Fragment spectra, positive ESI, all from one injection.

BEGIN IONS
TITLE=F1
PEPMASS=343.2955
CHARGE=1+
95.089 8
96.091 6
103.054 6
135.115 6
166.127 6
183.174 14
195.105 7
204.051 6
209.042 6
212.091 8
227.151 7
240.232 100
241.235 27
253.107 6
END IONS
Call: The ion is C19H39N2O3+. Likely class: Carboxylic acids and derivatives. RT 307 s.
Peaks:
- 103.054 C8H7+
- 183.174 C12H23O+ (loss of C7H16N2O2)
- 240.232 C15H30NO+ (loss of C4H9NO2)

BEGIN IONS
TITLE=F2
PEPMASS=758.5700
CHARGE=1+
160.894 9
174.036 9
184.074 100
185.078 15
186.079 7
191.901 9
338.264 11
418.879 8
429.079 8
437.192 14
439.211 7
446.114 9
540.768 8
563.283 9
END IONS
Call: Fragments are those of a phosphatidylcholine. Mass fits PC 34:2, C42H80NO8P, as [M+H]+. Only the total of carbons and double bonds is known. RT 329 s.
Peaks:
- 184.074 C5H15NO4P+

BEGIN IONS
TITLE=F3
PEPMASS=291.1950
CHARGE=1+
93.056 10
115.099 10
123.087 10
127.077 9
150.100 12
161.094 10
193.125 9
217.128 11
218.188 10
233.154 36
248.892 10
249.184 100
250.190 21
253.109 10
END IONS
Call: The ion is C18H27O3+. RT 361 s.
Peaks:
- 233.154 C15H21O2+ (loss of C3H6O)
- 249.184 C16H25O2+ (loss of C2H2O)

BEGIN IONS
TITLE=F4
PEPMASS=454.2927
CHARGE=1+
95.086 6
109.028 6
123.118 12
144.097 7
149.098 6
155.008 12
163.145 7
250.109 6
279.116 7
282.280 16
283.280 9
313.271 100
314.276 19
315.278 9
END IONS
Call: lysophosphatidylethanolamine; LPE 16:0; C21H44NO7P; [M+H]+. RT 372 s.
Peaks:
- 95.086 C7H11+
- 109.028 C6H5O2+
- 282.280 C18H36NO+ (loss of C3H9O6P)

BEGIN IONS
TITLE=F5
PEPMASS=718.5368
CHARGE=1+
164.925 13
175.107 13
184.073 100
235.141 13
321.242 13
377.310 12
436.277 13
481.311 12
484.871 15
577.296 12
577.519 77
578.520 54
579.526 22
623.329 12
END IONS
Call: The ion is C39H77NO8P+. Likely class: Glycerophospholipids. RT 382 s.
Peaks:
- 184.073 C5H15NO4P+
- 321.242 C20H33O3+
- 577.519 C37H69O4+ (loss of C2H8NO4P)

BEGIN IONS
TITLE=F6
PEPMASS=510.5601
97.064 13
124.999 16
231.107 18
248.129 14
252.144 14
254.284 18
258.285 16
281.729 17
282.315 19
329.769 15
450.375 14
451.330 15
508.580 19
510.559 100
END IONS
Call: Unknown. RT 478 s.

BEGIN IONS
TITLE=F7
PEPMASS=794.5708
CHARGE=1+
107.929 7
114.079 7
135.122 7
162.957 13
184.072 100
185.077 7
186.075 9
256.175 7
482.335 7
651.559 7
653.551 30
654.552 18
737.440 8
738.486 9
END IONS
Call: The ion is C45H81NO8P+. Likely class: Glycerophospholipids. RT 519 s.
Peaks:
- 184.072 C5H15NO4P+
- 653.551 C43H73O4+ (loss of C2H8NO4P)

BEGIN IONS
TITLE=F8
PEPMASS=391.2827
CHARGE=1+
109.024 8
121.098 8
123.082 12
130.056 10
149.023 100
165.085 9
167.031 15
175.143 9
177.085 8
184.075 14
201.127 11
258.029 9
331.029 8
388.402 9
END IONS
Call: C24H39O4+; most likely C24H38O4 as [M+H]+. No structure assigned. Likely class: Benzene and substituted derivatives. RT 531 s.
Peaks:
- 149.023 C8H5O3+
- 201.127 C14H17O+ (loss of C10H22O3)
Structure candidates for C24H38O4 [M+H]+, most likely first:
- 4% Dioctyl Phthalate, CCCCCCCCOC(=O)c1ccccc1C(=O)OCCCCCCCC
- 3% 2-hexadecoxycarbonylbenzoic acid, CCCCCCCCCCCCCCCCOC(=O)c1ccccc1C(=O)O
- 3% 2-O-octan-3-yl 1-O-octyl benzene-1,2-dicarboxylate, CCCCCCCCOC(=O)c1ccccc1C(=O)OC(CC)CCCCC
- 90% none of these

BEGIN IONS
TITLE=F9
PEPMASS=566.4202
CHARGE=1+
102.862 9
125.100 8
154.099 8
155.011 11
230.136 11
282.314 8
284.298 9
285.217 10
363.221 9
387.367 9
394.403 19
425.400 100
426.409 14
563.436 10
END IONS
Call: Fragments are those of a lysophosphatidylethanolamine. Mass fits LPE 24:0, C29H60NO7P, as [M+H]+. RT 548 s.
Peaks:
- 155.011 C3H8O5P+
- 282.314 C19H40N+
- 394.403 C26H52NO+ (loss of C3H9O6P)
- 425.400 C27H53O3+ (loss of C2H8NO4P)

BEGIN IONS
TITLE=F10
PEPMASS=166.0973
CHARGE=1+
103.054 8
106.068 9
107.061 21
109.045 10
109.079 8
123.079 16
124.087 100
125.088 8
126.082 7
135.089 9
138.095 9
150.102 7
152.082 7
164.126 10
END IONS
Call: C8H12N3O+; most likely C8H11N3O as [M+H]+. No structure assigned. RT 582 s.
Peaks:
- 107.061 C6H7N2+ (loss of C2H5NO)
- 123.079 C6H9N3+•
- 124.087 C6H10N3+ (loss of C2H2O)
- 152.082 C7H10N3O+ (loss of CH2)
Structure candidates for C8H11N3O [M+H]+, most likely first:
- 18% N-(4,6-dimethylpyrimidin-2-yl)acetamide, CC(=O)Nc1nc(C)cc(C)n1
- 82% none of these

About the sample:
Species named by the depositors: Pseudomonas aeruginosa group
Instrument: maXis
Setting: pH 5.5
Material: sputum culture in artificial CF medium
Title: WinCF pH Experiments
Keywords: cystic fibrosis
